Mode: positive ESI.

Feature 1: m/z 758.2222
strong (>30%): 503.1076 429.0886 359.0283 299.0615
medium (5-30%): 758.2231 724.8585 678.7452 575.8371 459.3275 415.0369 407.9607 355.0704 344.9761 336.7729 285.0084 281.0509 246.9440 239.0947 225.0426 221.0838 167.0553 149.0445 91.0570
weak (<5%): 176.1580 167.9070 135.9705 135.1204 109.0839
No annotation. Observed at 1.0 min.

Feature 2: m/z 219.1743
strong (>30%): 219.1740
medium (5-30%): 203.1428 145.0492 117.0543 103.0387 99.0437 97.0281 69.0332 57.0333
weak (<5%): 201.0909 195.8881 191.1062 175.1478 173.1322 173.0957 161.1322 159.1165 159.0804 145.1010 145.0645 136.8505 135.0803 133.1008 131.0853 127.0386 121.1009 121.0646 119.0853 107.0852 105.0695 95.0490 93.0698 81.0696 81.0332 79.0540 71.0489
Composition C15H23O+; not identified further. Estimated probability 0.91. Observed at 1.0 min.

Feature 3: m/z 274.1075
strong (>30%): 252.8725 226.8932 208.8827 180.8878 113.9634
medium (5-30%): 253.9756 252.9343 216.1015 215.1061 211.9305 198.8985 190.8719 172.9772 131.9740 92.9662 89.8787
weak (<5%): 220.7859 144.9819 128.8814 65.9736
Unknown. Observed at 0.9 min.

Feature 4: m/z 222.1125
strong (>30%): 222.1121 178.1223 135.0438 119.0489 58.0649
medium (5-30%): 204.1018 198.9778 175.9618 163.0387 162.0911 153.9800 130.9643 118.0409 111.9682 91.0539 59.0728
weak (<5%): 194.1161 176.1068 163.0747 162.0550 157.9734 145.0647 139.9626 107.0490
Fragment formulas: 178.1223 C11H16NO+, 135.0438 C8H7O2+, 119.0489 C8H7O+, 58.0649 C3H8N+. Composition C12H16NO3+; not identified further. Estimated probability 1.00. Observed at 0.2 min.

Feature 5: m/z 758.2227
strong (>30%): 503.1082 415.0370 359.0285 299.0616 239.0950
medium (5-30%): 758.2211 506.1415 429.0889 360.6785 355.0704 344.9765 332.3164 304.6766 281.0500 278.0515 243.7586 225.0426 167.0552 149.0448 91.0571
Unknown. Observed at 1.2 min.

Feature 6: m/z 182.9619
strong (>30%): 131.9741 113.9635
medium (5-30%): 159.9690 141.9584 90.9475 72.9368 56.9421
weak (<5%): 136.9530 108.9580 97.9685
No annotation. Observed at 1.1 min.

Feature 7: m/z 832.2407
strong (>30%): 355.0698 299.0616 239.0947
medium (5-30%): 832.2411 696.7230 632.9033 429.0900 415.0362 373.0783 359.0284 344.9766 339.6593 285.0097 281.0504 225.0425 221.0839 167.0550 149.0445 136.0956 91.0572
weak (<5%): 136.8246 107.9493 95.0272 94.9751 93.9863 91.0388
Not annotated. Observed at 1.3 min.

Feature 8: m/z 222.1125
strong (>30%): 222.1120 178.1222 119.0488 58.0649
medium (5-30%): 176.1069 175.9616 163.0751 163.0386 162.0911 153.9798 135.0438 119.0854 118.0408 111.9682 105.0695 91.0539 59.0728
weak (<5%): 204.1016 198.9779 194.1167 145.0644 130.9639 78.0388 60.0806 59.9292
Composition C12H16NO3+; not identified further. Estimated probability 1.00. Observed at 1.2 min.

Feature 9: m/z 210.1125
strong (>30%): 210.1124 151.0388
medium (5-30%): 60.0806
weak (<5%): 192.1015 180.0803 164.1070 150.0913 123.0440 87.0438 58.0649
Composition C11H16NO3+; not identified further. Estimated probability 0.99. Observed at 1.2 min.
Candidates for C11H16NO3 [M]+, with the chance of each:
[2-(3,4-dihydroxyphenyl)-2-oxoethyl]-trimethylammonium, C[N+](C)(C)CC(=O)c1ccc(O)c(O)c1 0.35
something else 0.65

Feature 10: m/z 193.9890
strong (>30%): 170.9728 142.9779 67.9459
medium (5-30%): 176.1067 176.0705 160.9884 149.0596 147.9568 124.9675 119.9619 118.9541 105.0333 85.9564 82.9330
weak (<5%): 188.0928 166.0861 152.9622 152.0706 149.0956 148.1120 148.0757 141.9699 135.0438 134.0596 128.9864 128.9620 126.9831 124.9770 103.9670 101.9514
Not annotated. Observed at 0.9 min.

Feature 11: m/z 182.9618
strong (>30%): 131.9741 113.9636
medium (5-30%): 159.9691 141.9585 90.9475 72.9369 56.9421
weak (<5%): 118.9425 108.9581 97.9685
No confident match or formula. Observed at 0.1 min.

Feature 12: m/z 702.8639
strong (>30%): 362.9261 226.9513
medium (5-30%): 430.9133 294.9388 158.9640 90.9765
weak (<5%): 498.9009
Unassigned. Observed at 0.6 min.

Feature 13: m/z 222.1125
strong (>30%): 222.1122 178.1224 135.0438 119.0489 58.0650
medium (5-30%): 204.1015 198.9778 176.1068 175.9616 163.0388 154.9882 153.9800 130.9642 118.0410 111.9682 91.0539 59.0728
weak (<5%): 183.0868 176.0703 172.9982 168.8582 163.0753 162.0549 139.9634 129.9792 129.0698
Fragments: 178.1224 C11H16NO+, 163.0388 C9H7O3+, 135.0438 C8H7O2+, 119.0489 C8H7O+, 91.0539 C7H7+, 58.0650 C3H8N+. Composition C12H16NO3+; not identified further. Estimated probability 1.00. Observed at 0.1 min.

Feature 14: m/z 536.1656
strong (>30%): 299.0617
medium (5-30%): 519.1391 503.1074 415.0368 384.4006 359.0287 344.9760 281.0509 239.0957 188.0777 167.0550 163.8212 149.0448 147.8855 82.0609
Not annotated. Observed at 0.3 min.

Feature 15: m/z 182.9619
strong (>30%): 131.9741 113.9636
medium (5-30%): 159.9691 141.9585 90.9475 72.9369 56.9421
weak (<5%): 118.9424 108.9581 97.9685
No annotation. Observed at 0.2 min.

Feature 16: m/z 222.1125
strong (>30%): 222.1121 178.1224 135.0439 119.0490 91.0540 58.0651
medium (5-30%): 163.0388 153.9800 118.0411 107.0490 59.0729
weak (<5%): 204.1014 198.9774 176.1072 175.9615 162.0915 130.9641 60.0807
Assigned ions: 178.1224 C11H16NO+, 135.0439 C8H7O2+, 119.0490 C8H7O+, 58.0651 C3H8N+. Composition C12H16NO3+; not identified further. Estimated probability 1.00. Observed at 1.0 min.

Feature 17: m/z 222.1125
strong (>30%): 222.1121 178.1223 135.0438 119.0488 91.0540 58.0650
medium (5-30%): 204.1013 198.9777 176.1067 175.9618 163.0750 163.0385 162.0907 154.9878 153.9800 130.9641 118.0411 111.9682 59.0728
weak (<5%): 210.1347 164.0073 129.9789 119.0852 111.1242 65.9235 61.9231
Main product ions: 135.0438 C8H7O2+, 119.0488 C8H7O+, 91.0540 C7H7+, 58.0650 C3H8N+. Composition C12H16NO3+; not identified further. Estimated probability 0.99. Observed at 1.1 min.

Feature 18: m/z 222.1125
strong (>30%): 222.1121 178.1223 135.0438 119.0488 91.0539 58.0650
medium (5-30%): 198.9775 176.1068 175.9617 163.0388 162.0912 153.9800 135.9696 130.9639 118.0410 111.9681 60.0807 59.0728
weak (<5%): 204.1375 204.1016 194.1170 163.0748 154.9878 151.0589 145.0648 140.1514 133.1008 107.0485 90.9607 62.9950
Composition C12H16NO3+; not identified further. Estimated probability 1.00. Observed at 0.4 min.

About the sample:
MS platform: Orbitrap Fusion Lumos
Run details: method: positive mode, MS2, Orbitrap Fusion Lumos; run type: blank
Study: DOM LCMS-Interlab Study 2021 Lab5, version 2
